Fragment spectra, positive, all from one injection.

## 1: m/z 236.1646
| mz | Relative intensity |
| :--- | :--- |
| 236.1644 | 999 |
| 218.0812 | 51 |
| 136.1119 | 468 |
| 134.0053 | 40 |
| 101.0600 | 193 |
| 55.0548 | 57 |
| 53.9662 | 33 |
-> The ion is C14H22NO2+. (p = 1.00). It comes off at 2.2 min.
Peaks:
- m/z 55.0548 C4H7+
- m/z 101.0600 C5H9O2+
- m/z 136.1119 C9H14N+
- m/z 236.1644 C14H22NO2+ precursor

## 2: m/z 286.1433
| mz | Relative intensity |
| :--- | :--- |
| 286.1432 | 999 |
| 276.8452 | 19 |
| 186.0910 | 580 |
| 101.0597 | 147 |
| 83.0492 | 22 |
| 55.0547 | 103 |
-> The ion is C17H20NO3+. (p = 1.00). It comes off at 2.2 min.
Peaks:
- m/z 55.0547 C4H7+
- m/z 101.0597 C5H9O2+
- m/z 186.0910 C12H12NO+
- m/z 286.1432 C17H20NO3+ precursor

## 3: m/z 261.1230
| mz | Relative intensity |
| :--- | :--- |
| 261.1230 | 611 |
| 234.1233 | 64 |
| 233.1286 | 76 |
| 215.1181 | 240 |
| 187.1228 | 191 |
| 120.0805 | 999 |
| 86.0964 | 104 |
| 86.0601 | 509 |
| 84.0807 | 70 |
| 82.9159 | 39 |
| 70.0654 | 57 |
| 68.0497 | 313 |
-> Ion C14H17N2O3+, likely [M+H]+ of C14H16N2O3; structure open. Class: Carboxylic acids and derivatives. (p = 0.96). It comes off at 2.2 min.
Peaks:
- m/z 68.0497 C4H6N+
- m/z 70.0654 C4H8N+
- m/z 84.0807 C5H10N+
- m/z 86.0601 C4H8NO+
- m/z 86.0964 C5H12N+
- m/z 120.0805 C8H10N+
- m/z 187.1228 C12H15N2+ loss of C2H2O3
- m/z 215.1181 C13H15N2O+ loss of CH2O2
- m/z 233.1286 C13H17N2O2+ loss of CO
- m/z 261.1230 C14H17N2O3+ precursor
Structure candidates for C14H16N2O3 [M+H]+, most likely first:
- cyclo(Phe-4-Hyp), O=C1C(Cc2ccccc2)N=C(O)C2CC(O)CN12 0.25
- cyclo(-L-Phe-D-6-Hyp), O=C1C(Cc2ccccc2)N=C(O)C2(O)CCCN12 0.21
- 3S-hydroxylcyclo(S-Pro-S-Phe), O=C1NC(Cc2ccccc2)C(=O)N2C(O)CCC12 0.15
- none of these 0.39

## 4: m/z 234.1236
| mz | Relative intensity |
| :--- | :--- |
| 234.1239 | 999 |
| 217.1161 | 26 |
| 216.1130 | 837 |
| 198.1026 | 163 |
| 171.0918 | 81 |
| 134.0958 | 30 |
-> Best ion formula, uncertain: C12H16N3O2+. (p = 0.62). It comes off at 2.3 min.
Peaks:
- m/z 171.0918 C11H11N2+ loss of CH5NO2
- m/z 198.1026 C12H12N3+ loss of 2 H2O
- m/z 216.1130 C12H14N3O+ loss of H2O
- m/z 234.1239 C12H16N3O2+ precursor

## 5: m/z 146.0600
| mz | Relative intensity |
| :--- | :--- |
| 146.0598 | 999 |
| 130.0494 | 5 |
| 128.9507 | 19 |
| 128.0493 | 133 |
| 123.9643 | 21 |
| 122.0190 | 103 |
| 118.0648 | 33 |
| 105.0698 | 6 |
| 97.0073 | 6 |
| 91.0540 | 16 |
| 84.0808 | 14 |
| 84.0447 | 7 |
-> The ion is C9H8NO+. Class: Quinolines and derivatives. (p = 0.98). It comes off at 2.3 min.
Peaks:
- m/z 91.0540 C7H7+ loss of C2HNO
- m/z 118.0648 C8H8N+ loss of CO
- m/z 128.0493 C9H6N+ loss of H2O
- m/z 146.0598 C9H8NO+ precursor

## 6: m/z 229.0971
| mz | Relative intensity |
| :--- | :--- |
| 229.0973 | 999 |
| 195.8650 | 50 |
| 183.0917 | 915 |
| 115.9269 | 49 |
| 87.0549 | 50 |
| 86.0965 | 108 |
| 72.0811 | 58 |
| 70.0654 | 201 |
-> Best ion formula, uncertain: C13H13N2O2+. (p = 0.76). It comes off at 2.3 min.
Peaks:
- m/z 70.0654 C4H8N+
- m/z 87.0549 C3H7N2O+
- m/z 183.0917 C12H11N2+ loss of CH2O2
- m/z 229.0973 C13H13N2O2+ precursor
Structure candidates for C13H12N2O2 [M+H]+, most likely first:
- CC1=NC(C(=O)O)Cc2c1[nH]c1ccccc21 0.32
- none of these 0.68

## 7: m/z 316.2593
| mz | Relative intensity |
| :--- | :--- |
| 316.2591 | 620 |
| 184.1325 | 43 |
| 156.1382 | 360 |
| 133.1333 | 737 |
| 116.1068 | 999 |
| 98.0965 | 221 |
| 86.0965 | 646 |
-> Ion C16H34N3O3+; neutral C16H33N3O3, RDBE 2; structure open. It comes off at 2.4 min.
Peaks:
- m/z 86.0965 C5H12N+
- m/z 98.0965 C6H12N+
- m/z 116.1068 C6H14NO+
- m/z 133.1333 C6H17N2O+
- m/z 156.1382 C9H18NO+
- m/z 184.1325 C10H18NO2+
- m/z 316.2591 C16H34N3O3+ precursor

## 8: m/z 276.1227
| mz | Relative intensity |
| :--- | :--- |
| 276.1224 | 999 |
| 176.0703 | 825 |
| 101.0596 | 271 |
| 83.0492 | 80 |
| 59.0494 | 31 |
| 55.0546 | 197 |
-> The ion is C15H18NO4+. (p = 0.99). It comes off at 2.4 min.
Peaks:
- m/z 55.0546 C4H7+
- m/z 83.0492 C5H7O+
- m/z 101.0596 C5H9O2+
- m/z 176.0703 C10H10NO2+
- m/z 276.1224 C15H18NO4+ precursor

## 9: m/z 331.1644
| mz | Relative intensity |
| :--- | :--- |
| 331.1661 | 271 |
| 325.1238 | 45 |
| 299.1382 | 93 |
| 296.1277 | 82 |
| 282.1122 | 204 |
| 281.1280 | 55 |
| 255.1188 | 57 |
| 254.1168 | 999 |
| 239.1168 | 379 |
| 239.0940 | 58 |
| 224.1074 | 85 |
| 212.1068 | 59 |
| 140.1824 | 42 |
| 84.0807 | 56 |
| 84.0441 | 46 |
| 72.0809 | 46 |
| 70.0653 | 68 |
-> Best ion formula, uncertain: C18H23N2O4+. (p = 0.62). It comes off at 2.4 min.
Peaks:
- m/z 70.0653 C4H8N+
- m/z 72.0809 C4H10N+
- m/z 84.0441 C4H6NO+
- m/z 84.0807 C5H10N+
- m/z 212.1068 C14H14NO+
- m/z 224.1074 C15H14NO+
- m/z 239.1168 C15H15N2O+ loss of C3H8O3
- m/z 254.1168 C16H16NO2+ loss of C2H7NO2
- m/z 281.1280 C17H17N2O2+ loss of CH6O2
- m/z 282.1122 C17H16NO3+ loss of CH7NO
- m/z 296.1277 C18H18NO3+ loss of H2O + NH3
- m/z 299.1382 C17H19N2O3+ loss of CH4O
- m/z 331.1661 C18H23N2O4+ precursor

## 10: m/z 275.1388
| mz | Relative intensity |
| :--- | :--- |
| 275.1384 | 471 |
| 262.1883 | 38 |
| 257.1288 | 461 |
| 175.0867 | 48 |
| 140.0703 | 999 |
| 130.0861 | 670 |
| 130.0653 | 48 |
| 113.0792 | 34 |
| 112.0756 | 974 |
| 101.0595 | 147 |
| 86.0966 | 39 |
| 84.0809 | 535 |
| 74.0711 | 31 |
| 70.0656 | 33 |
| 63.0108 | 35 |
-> Ion C15H19N2O3+, likely [M+H]+ of C15H18N2O3; structure open. (p = 0.96). It comes off at 2.5 min.
Peaks:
- m/z 84.0809 C5H10N+
- m/z 101.0595 C5H9O2+
- m/z 112.0756 C6H10NO+
- m/z 130.0653 C9H8N+
- m/z 130.0861 C6H12NO2+
- m/z 140.0703 C7H10NO2+
- m/z 175.0867 C10H11N2O+
- m/z 257.1288 C15H17N2O2+ loss of H2O
- m/z 275.1384 C15H19N2O3+ precursor
Structure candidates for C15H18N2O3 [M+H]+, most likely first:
- O=C(O)CCCCNCC(=O)c1c[nH]c2ccccc12 (in silico) 0.10
- none of these 0.90

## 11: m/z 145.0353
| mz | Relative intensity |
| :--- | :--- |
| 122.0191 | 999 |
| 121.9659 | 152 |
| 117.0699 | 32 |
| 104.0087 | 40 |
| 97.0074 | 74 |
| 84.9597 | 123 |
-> Unknown. It comes off at 2.5 min.

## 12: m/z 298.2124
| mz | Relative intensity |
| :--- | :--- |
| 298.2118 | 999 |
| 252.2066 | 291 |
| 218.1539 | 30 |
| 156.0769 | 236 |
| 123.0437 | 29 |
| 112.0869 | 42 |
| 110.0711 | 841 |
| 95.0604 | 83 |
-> Ion C15H28N3O3+, likely [M+H]+ of C15H27N3O3; structure open. Class: Carboxylic acids and derivatives. (p = 0.74). It comes off at 2.5 min.
Peaks:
- m/z 95.0604 C5H7N2+
- m/z 110.0711 C5H8N3+
- m/z 112.0869 C5H10N3+
- m/z 156.0769 C6H10N3O2+
- m/z 252.2066 C14H26N3O+ loss of CH2O2
- m/z 298.2118 C15H28N3O3+ precursor

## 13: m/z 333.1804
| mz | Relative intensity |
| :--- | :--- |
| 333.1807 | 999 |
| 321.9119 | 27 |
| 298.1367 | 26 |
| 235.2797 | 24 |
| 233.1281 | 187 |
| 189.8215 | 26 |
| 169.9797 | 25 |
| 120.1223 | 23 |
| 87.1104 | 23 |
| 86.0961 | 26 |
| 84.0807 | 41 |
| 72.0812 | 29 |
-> The ion is C18H25N2O4+. (p = 0.93). It comes off at 2.5 min.
Peaks:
- m/z 72.0812 C4H10N+
- m/z 84.0807 C5H10N+
- m/z 86.0961 C5H12N+
- m/z 233.1281 C13H17N2O2+
- m/z 333.1807 C18H25N2O4+ precursor

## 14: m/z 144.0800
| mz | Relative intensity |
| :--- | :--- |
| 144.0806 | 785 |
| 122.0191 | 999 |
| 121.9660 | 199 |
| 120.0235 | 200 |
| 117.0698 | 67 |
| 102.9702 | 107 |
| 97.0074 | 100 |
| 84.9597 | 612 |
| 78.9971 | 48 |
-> Unknown. It comes off at 2.5 min.

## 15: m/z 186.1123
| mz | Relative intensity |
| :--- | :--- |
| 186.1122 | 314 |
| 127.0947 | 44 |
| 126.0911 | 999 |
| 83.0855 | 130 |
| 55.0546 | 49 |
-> The ion is C9H16NO3+. (p = 0.99). It comes off at 2.7 min.
Peaks:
- m/z 55.0546 C4H7+
- m/z 83.0855 C6H11+
- m/z 126.0911 C7H12NO+ loss of C2H4O2
- m/z 186.1122 C9H16NO3+ precursor

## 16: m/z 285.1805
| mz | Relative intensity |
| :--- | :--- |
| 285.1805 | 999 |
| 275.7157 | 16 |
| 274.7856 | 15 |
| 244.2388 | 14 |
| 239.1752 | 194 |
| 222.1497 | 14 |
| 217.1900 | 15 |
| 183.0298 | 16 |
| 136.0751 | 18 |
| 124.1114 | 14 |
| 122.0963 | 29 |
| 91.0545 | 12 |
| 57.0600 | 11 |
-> Best ion formula, uncertain: C14H25N2O4+. (p = 0.75). It comes off at 2.7 min.
Peaks:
- m/z 91.0545 C7H7+
- m/z 122.0963 C8H12N+
- m/z 124.1114 C8H14N+
- m/z 136.0751 C8H10NO+
- m/z 222.1497 C13H20NO2+ loss of CH5NO2
- m/z 239.1752 C13H23N2O2+ loss of CH2O2
- m/z 285.1805 C14H25N2O4+ precursor

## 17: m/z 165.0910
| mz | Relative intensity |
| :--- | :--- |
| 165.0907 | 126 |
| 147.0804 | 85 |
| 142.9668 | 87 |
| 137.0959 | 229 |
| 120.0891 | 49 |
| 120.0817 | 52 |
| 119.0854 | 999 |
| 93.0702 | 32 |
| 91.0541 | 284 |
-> The ion is C10H13O2+. (p = 1.00). It comes off at 2.7 min.
Peaks:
- m/z 91.0541 C7H7+ loss of C3H6O2
- m/z 119.0854 C9H11+ loss of CH2O2
- m/z 137.0959 C9H13O+ loss of CO
- m/z 147.0804 C10H11O+ loss of H2O
- m/z 165.0907 C10H13O2+ precursor

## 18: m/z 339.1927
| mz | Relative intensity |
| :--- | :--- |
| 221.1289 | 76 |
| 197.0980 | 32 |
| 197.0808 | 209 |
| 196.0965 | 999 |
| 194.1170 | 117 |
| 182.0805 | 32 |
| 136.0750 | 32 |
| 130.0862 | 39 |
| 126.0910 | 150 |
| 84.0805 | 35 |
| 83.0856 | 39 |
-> Not annotated. It comes off at 2.8 min.

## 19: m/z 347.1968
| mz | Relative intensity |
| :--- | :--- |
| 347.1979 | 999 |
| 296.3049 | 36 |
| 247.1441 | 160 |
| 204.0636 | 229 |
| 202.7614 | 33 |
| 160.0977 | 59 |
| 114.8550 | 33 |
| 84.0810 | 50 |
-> No confident match or formula. It comes off at 2.8 min.

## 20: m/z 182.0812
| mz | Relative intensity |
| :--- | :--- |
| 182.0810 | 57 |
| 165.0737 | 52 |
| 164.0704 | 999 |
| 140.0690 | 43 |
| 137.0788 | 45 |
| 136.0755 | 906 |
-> Ion C9H12NO3+, likely [M+H]+ of C9H11NO3; structure open. (p = 0.87). It comes off at 2.8 min.
Peaks:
- m/z 136.0755 C8H10NO+ loss of CH2O2
- m/z 164.0704 C9H10NO2+ loss of H2O
- m/z 182.0810 C9H12NO3+ precursor
Structure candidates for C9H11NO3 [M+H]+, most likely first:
- Tyrosine, NC(Cc1ccc(O)cc1)C(=O)O 0.13
- none of these 0.87

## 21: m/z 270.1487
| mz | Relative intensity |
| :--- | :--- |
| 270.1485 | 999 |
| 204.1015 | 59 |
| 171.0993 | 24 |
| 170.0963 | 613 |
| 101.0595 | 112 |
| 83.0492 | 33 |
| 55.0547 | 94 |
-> Ion C17H20NO2+, likely [M]+ of C17H20NO2; structure open. (p = 0.78). It comes off at 2.8 min.
Peaks:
- m/z 55.0547 C4H7+
- m/z 83.0492 C5H7O+
- m/z 101.0595 C5H9O2+
- m/z 170.0963 C12H12N+
- m/z 204.1015 C12H14NO2+ loss of C5H6
- m/z 270.1485 C17H20NO2+ precursor
Structure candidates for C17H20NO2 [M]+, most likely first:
- O=C(O)CCCC[n+]1ccc(Cc2ccccc2)cc1 (in silico) 0.09
- O=C(O)CCCC[n+]1cccc(Cc2ccccc2)c1 (in silico) 0.08
- none of these 0.83

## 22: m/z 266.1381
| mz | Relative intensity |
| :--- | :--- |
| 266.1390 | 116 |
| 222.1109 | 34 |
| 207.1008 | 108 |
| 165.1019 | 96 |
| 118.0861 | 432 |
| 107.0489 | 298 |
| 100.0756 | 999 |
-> The ion is C14H20NO4+. (p = 1.00). It comes off at 2.8 min.
Peaks:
- m/z 100.0756 C5H10NO+
- m/z 107.0489 C7H7O+
- m/z 118.0861 C5H12NO2+
- m/z 207.1008 C12H15O3+ loss of C2H5NO
- m/z 266.1390 C14H20NO4+ precursor

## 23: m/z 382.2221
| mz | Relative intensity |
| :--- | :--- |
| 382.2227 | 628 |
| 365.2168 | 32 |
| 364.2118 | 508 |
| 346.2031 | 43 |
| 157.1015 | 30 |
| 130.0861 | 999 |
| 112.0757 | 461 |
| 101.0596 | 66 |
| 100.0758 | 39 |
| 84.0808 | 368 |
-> Ion C20H32NO6+, likely [M+H]+ of C20H31NO6; structure open. Class: Prenol lipids. (p = 0.96). It comes off at 2.9 min.
Peaks:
- m/z 84.0808 C5H10N+
- m/z 101.0596 C5H9O2+
- m/z 112.0757 C6H10NO+
- m/z 130.0861 C6H12NO2+
- m/z 364.2118 C20H30NO5+ loss of H2O
- m/z 382.2227 C20H32NO6+ precursor

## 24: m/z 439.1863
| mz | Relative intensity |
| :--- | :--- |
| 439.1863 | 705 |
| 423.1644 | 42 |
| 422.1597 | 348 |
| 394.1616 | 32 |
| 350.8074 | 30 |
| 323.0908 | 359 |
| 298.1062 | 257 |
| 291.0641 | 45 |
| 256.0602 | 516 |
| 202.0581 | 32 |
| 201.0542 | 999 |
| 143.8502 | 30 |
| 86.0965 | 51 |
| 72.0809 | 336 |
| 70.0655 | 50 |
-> Best ion formula, uncertain: C24H27N2O6+. (p = 0.88). It comes off at 3.0 min.
Peaks:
- m/z 70.0655 C4H8N+
- m/z 72.0809 C4H10N+
- m/z 86.0965 C5H12N+
- m/z 201.0542 C12H9O3+
- m/z 256.0602 C14H10NO4+
- m/z 291.0641 C18H11O4+
- m/z 298.1062 C17H16NO4+
- m/z 323.0908 C19H15O5+
- m/z 422.1597 C24H24NO6+ loss of NH3
- m/z 439.1863 C24H27N2O6+ precursor

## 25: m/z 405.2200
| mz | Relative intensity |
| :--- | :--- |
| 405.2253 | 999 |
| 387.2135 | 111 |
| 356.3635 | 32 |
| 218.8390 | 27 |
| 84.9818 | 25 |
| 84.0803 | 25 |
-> No annotation. It comes off at 3.0 min.

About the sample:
Species: Rattus
MS platform: Q Exactive
Preparation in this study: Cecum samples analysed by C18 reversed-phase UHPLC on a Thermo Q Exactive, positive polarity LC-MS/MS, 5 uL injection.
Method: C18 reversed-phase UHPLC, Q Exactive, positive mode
Material: cecum
Data set: SEED - Rat Cecum
Keywords: SEED, CMI, rat, cecum
